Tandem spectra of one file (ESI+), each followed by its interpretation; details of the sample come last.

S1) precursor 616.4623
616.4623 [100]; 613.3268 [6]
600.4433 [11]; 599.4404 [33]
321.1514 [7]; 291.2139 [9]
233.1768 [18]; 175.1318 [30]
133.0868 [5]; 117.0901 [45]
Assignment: The ion is C30H66NO11+. This ion alone may not settle the call. It comes off at 5.0 min.

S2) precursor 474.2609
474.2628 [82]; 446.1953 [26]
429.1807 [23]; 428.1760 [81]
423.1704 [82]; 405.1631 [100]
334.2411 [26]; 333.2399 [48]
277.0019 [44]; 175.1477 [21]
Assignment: LPE 18:4, C23H40NO7P, [M+H]+; lysophosphatidylethanolamine by its class-specific fragments. The chain is known only by its carbons and double bonds. It comes off at 5.2 min.

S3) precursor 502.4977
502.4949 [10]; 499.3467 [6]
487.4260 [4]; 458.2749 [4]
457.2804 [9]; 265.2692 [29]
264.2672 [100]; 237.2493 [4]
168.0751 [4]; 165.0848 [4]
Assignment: The ion is C34H64NO+. This ion alone may not settle the call. It comes off at 9.9 min.

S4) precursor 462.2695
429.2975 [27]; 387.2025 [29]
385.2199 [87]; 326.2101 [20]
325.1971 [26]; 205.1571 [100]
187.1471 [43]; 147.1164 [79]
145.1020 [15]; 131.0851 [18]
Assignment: Fragments: 385.2199 C20H33O7+, 205.1571 C14H21O+, 147.1164 C11H15+. The ion is C22H40NO9+. It comes off at 4.9 min.

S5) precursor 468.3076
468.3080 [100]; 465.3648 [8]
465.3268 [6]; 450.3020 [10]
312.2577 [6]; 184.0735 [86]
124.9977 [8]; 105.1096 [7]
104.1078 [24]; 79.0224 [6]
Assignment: The ion is C22H47NO7P+. Class: Glycerophospholipids. It comes off at 5.3 min.

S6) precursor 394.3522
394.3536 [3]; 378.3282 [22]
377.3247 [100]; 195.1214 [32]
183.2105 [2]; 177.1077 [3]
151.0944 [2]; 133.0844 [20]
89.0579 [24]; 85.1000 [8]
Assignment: Likely formula C21H44O5 ([M+NH4]+, ion C21H48NO5+). Class: Organooxygen compounds. It comes off at 7.0 min.
Candidates for C21H44O5 [M+NH4]+, with the chance of each: 25% 2-[2-[2-(2-tridecoxyethoxy)ethoxy]ethoxy]ethanol, CCCCCCCCCCCCCOCCOCCOCCOCCO; 3% 2-[2-[2-[2-(11-methyldodecoxy)ethoxy]ethoxy]ethoxy]ethanol, CC(C)CCCCCCCCCCOCCOCCOCCOCCO; 72% other

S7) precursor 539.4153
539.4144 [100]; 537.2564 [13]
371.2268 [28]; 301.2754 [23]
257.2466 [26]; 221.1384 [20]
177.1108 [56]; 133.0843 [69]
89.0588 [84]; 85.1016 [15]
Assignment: Main product ions: 177.1108 C8H17O4+, 133.0843 C6H13O3+, 89.0588 C4H9O2+. Likely formula C28H58O9 ([M+H]+, ion C28H59O9+). Class: Organooxygen compounds. It comes off at 6.6 min.
Candidates for C28H58O9 [M+H]+, with the chance of each: 50% Octaethylene glycol monododecyl ether, CCCCCCCCCCCCOCCOCCOCCOCCOCCOCCOCCOCCO; 50% other

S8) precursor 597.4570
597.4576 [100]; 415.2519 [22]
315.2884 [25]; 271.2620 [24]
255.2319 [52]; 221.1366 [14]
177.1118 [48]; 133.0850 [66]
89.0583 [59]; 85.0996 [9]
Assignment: Likely formula C31H64O10 ([M+H]+, ion C31H65O10+). Class: Organooxygen compounds. It comes off at 6.9 min.
Candidates for C31H64O10 [M+H]+, with the chance of each: 32% CCCCCCCCCCCCCOCCOCCOCCOCCOCCOCCOCCOCCOCCO; 5% CC(C)CCCCCCCCCCOCCOCCOCCOCCOCCOCCOCCOCCOCCO; 4% CCCCCCCCCCC(C)COCCOCCOCCOCCOCCOCCOCCOCCOCCO; 59% other

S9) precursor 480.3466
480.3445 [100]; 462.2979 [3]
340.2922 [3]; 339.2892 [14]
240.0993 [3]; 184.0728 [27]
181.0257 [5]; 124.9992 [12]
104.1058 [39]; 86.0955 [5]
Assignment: Likely formula C24H50NO6P ([M+H]+, ion C24H51NO6P+). Class: Glycerophospholipids. It comes off at 6.0 min.

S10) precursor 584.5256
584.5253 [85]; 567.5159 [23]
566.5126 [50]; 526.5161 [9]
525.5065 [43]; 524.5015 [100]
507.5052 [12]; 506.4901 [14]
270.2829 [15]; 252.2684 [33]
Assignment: Likely formula C35H69NO5 ([M+H]+, ion C35H70NO5+). It comes off at 9.6 min.

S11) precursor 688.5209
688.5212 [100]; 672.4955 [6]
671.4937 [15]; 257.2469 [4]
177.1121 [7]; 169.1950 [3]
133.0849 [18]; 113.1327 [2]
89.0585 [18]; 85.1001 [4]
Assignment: Fragments: 671.4937 C34H71O12+, 257.2469 C16H33O2+, 177.1121 C8H17O4+, 133.0849 C6H13O3+, 89.0585 C4H9O2+, 85.1001 C6H13+. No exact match. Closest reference: Polidocanol, CCCCCCCCCCCCOCCOCCOCCOCCOCCOCCOCCOCCOCCO ([M+NH4]+ 600.4681), shifted by +88.0524 (+C4H8O2). (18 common, 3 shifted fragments) So [M+NH4]+ of C34H70O12. The scaffold is a hypothesis. It comes off at 6.5 min.

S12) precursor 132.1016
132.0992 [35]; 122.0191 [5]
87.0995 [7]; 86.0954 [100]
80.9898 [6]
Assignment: Likely formula C6H13NO2 ([M+H]+, ion C6H14NO2+). Class: Carboxylic acids and derivatives. It comes off at 4.7 min.
Candidates for C6H13NO2 [M+H]+, with the chance of each: 29% Leucine, CC(C)CC(N)C(=O)O; 7% Isoleucine, CCC(C)C(N)C(=O)O; 64% other

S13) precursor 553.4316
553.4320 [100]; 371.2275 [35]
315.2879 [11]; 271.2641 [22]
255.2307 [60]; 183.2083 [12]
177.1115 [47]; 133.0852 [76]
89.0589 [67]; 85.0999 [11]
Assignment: Fragment formulas: 255.2307 C16H31O2+, 133.0852 C6H13O3+, 89.0589 C4H9O2+. Likely formula C29H60O9 ([M+H]+, ion C29H61O9+). Class: Organooxygen compounds. It comes off at 6.9 min.
Candidates for C29H60O9 [M+H]+, with the chance of each: 23% CCCCCCCCCCCCCOCCOCCOCCOCCOCCOCCOCCOCCO; 77% other

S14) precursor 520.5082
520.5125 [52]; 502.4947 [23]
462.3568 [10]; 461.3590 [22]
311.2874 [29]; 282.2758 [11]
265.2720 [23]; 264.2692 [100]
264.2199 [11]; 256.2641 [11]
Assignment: Level 3: Cer 18:1;O2/16:0 | C34H67NO3 | [M+H-H2O]+. It comes off at 8.6 min.

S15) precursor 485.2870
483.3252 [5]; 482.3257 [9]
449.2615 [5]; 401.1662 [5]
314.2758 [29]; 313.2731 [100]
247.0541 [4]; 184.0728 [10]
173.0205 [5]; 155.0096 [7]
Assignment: Tentative: LPG 16:0 (C22H45O9P, [M+H]+). Compound class: lysophosphatidylglycerol. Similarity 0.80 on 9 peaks. It comes off at 5.5 min.

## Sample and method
Sample origin: Homo sapiens
MS platform: maXis
Study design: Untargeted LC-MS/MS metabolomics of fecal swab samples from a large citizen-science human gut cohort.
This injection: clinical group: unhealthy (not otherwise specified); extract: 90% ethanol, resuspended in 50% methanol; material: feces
Data set: AmericanGut3K dataset
